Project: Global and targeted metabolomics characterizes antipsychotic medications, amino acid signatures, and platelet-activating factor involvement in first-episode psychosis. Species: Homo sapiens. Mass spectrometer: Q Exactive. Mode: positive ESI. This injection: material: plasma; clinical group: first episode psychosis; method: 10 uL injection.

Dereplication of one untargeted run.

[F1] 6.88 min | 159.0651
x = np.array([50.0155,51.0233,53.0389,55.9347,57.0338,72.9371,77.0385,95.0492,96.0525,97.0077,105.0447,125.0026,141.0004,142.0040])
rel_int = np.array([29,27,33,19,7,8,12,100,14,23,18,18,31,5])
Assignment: The ion is C7H11O4+. Possibly formed in the source. Confidence 0.99.
Peaks: 50.0155 C4H2+•; 51.0233 C4H3+; 53.0389 C4H5+; 57.0338 C3H5O+; 77.0385 C6H5+ (CH6O4 lost); 95.0492 C6H7O+ (CH2O2 + H2O lost)

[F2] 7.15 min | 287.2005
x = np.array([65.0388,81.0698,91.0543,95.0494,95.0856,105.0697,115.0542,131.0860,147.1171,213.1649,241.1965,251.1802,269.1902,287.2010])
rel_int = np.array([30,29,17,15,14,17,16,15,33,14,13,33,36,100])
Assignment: The ion is C19H27O2+. Confidence 1.00.
Peaks: 65.0388 C5H5+; 81.0698 C6H9+; 91.0543 C7H7+; 95.0494 C6H7O+; 95.0856 C7H11+; 105.0697 C8H9+; 115.0542 C9H7+; 131.0860 C10H11+; 147.1171 C11H15+; 213.1649 C16H21+ (C3H6O2 lost); 241.1965 C18H25+ (CH2O2 lost); 251.1802 C19H23+ (2 H2O lost); 269.1902 C19H25O+ (H2O lost); 287.2010 C19H27O2+ precursor

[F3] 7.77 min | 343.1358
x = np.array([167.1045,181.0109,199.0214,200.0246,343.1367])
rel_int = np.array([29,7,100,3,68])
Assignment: C14H24NaO8+; most likely C14H24O8 as [M+Na]+. No structure assigned. Class: Organooxygen compounds. Confidence 0.99.
Peaks: 167.1045 C8H16NaO2+; 181.0109 C6H6NaO5+; 199.0214 C6H8NaO6+; 343.1367 C14H24NaO8+ precursor
Candidates for C14H24O8 [M+Na]+, with the chance of each: Valproic acid acyl-glucuronide, CCCC(CCC)C(=O)OC1OC(C(=O)O)C(O)C(O)C1O (0.16); Octanoylglucuronide, CCCCCCCC(=O)OC1OC(C(=O)O)C(O)C(O)C1O (0.04); CCCCC(CC)C(=O)OC1OC(C(=O)O)C(O)C(O)C1O (0.04); something else (0.76)

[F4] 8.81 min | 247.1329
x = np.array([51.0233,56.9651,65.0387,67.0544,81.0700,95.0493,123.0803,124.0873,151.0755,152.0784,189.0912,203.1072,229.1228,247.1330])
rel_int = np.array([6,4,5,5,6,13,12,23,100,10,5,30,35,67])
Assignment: The ion is C15H19O3+. Confidence 1.00.
Peaks: 51.0233 C4H3+; 65.0387 C5H5+; 67.0544 C5H7+; 81.0700 C6H9+; 95.0493 C6H7O+; 123.0803 C8H11O+; 151.0755 C9H11O2+ (C6H8O lost); 189.0912 C12H13O2+ (C3H6O lost); 203.1072 C13H15O2+ (C2H4O lost); 229.1228 C15H17O2+ (H2O lost); 247.1330 C15H19O3+ precursor

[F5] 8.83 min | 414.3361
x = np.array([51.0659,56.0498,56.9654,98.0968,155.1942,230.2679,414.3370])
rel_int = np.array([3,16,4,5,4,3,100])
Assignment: The ion is C27H44NO2+. Confidence 0.97.
Peaks: 56.0498 C3H6N+; 98.0968 C6H12N+; 414.3370 C27H44NO2+ precursor
Candidates for C27H43NO2 [M+H]+, with the chance of each: Ziebeimine, CC1CCC2C(C)C3=C(CN2C1)C1CC2C(CC(O)C4CC(O)CCC42C)C1CC3 (0.16); CC1CCC2C(C)C3C(CC4C5CC=C6CC(O)CCC6(C)C5CCC43C)ON2C1 (0.04); CC1CCC2C(C)C3C(CC4C5C(O)C=C6CC(O)CCC6(C)C5CCC43C)N2C1 (0.04); Veralkamine, CC1CCC(C(C)C2(C)C3=CCC4C(CC=C5CC(O)CCC54C)C3CC2O)NC1 (0.04); something else (0.72)

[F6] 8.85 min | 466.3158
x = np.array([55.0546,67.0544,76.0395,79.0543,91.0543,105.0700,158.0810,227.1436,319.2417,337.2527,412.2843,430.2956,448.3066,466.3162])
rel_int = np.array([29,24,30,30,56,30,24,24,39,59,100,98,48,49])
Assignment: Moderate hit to glycocholic acid, CC(CCC(=O)NCC(=O)O)C1CCC2C3C(O)CC4CC(O)CCC4(C)C3CC(O)C12C; C26H43NO6 as [M+H]+. The formula is firmer than the structure. Belongs to Steroids and steroid derivatives.
Peaks: 76.0395 C2H6NO2+; 79.0543 C6H7+; 105.0700 C8H9+; 158.0810 C7H12NO3+; 227.1436 C16H19O+; 319.2417 C24H31+; 337.2527 C24H33O+; 412.2843 C26H38NO3+ (3 H2O lost); 430.2956 C26H40NO4+ (2 H2O lost); 448.3066 C26H42NO5+ (H2O lost); 466.3162 C26H44NO6+ precursor

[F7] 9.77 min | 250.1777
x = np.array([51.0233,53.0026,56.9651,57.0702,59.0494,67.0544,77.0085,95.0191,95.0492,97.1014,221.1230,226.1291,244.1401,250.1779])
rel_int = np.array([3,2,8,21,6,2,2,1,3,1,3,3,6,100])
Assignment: The ion is C13H25NNaO2+. This ion alone may not settle the call. Confidence 0.93.
Peaks: 51.0233 C4H3+; 53.0026 C3HO+; 57.0702 C4H9+; 59.0494 C3H7O+; 67.0544 C5H7+; 95.0492 C6H7O+; 97.1014 C7H13+; 250.1779 C13H25NNaO2+ precursor

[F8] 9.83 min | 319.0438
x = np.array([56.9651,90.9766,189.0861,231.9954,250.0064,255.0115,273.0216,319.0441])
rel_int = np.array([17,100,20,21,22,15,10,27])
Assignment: Unassigned.
